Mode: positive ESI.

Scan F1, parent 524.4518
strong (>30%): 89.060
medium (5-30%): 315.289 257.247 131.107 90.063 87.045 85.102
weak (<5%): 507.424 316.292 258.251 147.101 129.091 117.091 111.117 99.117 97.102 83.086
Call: Ion C28H62NO7+, likely [M+NH4]+ of C28H58O7; structure open. Likely class: Organooxygen compounds. Observed at 5.9 min.
Peaks:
- 257.247 C16H33O2+
- 147.101 C7H15O3+
- 131.107 C7H15O2+
- 117.091 C6H13O2+
- 97.102 C7H13+
- 87.045 C4H7O2+
- 85.102 C6H13+

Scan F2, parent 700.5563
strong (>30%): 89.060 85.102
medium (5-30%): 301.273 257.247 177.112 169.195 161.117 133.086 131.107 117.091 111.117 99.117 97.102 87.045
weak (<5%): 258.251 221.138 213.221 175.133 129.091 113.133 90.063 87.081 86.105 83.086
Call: Ion C36H78NO11+, likely [M+NH4]+ of C36H74O11; structure open. Likely class: Organooxygen compounds. Observed at 5.8 min.
Ranked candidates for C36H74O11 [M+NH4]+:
- CCCCCCCCCCCCCCCCOCCOCCOCCOCCOCCOCCOCCOCCOCCOCCO (50%)
- other (50%)
Peaks:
- 301.273 C18H37O3+
- 257.247 C16H33O2+
- 177.112 C8H17O4+
- 169.195 C12H25+
- 161.117 C8H17O3+
- 131.107 C7H15O2+
- 117.091 C6H13O2+
- 113.133 C8H17+
- 111.117 C8H15+
- 99.117 C7H15+
- 97.102 C7H13+
- 89.060 C4H9O2+
- 87.045 C4H7O2+
- 85.102 C6H13+
- 83.086 C6H11+

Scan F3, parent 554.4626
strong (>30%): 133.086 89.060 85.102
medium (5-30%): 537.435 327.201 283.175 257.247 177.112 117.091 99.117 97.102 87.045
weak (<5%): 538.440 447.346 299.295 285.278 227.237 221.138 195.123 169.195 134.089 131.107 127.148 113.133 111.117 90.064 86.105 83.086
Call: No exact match. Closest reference: Polidocanol, CCCCCCCCCCCCOCCOCCOCCOCCOCCOCCOCCOCCOCCO ([M+NH4]+ 600.4681), shifted by -46.0055 (-CH2O2). 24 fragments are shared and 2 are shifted. Formula C29H60O8, [M+NH4]+. The scaffold is a hypothesis. Observed at 5.9 min.
Peaks:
- 537.435 C29H61O8+ (NH3 lost)
- 327.201 C14H31O8+
- 283.175 C12H27O7+
- 257.247 C16H33O2+
- 195.123 C8H19O5+
- 169.195 C12H25+
- 131.107 C7H15O2+
- 127.148 C9H19+
- 117.091 C6H13O2+
- 113.133 C8H17+
- 111.117 C8H15+
- 99.117 C7H15+
- 97.102 C7H13+
- 87.045 C4H7O2+
- 85.102 C6H13+
- 83.086 C6H11+

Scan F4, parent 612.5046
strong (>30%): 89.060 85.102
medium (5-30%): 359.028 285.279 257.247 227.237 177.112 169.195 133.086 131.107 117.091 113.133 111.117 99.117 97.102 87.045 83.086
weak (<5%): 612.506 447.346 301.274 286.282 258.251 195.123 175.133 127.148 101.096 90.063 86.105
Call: Ion C32H70NO9+, likely [M+NH4]+ of C32H66O9; structure open. Observed at 5.9 min.
Ranked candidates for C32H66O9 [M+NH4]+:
- CCCCCCCCCCCCOCC(C)OCC(C)OCC(C)OCC(C)OCCOCCOCCOCCO (29%)
- other (71%)
Peaks:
- 612.506 C32H70NO9+ (precursor)
- 285.279 C18H37O2+
- 257.247 C16H33O2+
- 227.237 C15H31O+
- 195.123 C8H19O5+
- 169.195 C12H25+
- 131.107 C7H15O2+
- 117.091 C6H13O2+
- 113.133 C8H17+
- 111.117 C8H15+
- 101.096 C6H13O+
- 99.117 C7H15+
- 97.102 C7H13+
- 87.045 C4H7O2+
- 85.102 C6H13+
- 83.086 C6H11+

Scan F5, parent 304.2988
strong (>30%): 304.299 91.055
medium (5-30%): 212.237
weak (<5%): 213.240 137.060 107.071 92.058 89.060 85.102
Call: Benzododecinium, CCCCCCCCCCCC[N+](C)(C)Cc1ccccc1 or a close isomer (C21H38N, [M]+). Likely class: Benzene and substituted derivatives. Observed at 5.9 min.
Ranked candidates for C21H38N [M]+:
- Benzododecinium, CCCCCCCCCCCC[N+](C)(C)Cc1ccccc1 (95%)
- other (5%)
Peaks:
- 304.299 C21H38N+ (precursor)
- 212.237 C14H30N+ (C7H8 lost)
- 91.055 C7H7+

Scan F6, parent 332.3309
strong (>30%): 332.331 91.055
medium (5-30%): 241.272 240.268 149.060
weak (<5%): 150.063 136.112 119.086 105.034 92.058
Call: Composition C23H42N+; not identified further. Likely class: Benzene and substituted derivatives. Observed at 6.1 min.
Peaks:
- 332.331 C23H42N+ (precursor)
- 240.268 C16H34N+ (C7H8 lost)
- 119.086 C9H11+
- 91.055 C7H7+

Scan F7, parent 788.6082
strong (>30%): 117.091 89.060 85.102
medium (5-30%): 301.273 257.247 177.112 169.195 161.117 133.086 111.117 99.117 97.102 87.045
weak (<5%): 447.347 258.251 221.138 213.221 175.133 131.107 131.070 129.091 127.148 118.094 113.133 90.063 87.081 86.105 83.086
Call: Ion C40H86NO13+, likely [M+NH4]+ of C40H82O13; structure open. Likely class: Organooxygen compounds. Observed at 5.8 min.
Peaks:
- 301.273 C18H37O3+
- 257.247 C16H33O2+
- 221.138 C10H21O5+
- 213.221 C14H29O+
- 177.112 C8H17O4+
- 169.195 C12H25+
- 161.117 C8H17O3+
- 131.107 C7H15O2+
- 117.091 C6H13O2+
- 113.133 C8H17+
- 111.117 C8H15+
- 99.117 C7H15+
- 97.102 C7H13+
- 89.060 C4H9O2+
- 87.045 C4H7O2+
- 85.102 C6H13+
- 83.086 C6H11+

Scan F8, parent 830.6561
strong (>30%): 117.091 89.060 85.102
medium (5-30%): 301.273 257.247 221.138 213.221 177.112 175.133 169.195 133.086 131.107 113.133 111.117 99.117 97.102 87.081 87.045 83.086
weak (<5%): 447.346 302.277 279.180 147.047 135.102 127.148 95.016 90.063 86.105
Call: Ion C43H92NO13+, likely [M+NH4]+ of C43H88O13; structure open. Observed at 6.1 min.
Peaks:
- 301.273 C18H37O3+
- 257.247 C16H33O2+
- 221.138 C10H21O5+
- 213.221 C14H29O+
- 177.112 C8H17O4+
- 175.133 C9H19O3+
- 169.195 C12H25+
- 131.107 C7H15O2+
- 117.091 C6H13O2+
- 113.133 C8H17+
- 111.117 C8H15+
- 99.117 C7H15+
- 97.102 C7H13+
- 89.060 C4H9O2+
- 87.081 C5H11O+
- 87.045 C4H7O2+
- 85.102 C6H13+
- 83.086 C6H11+

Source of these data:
Listed for the study as a whole: Homo sapiens, environmental samples
Mass spectrometer: Orbitrap (Q-Exactive)
Preparation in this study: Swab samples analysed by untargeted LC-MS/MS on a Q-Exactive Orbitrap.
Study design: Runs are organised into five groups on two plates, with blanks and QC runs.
Material: swab
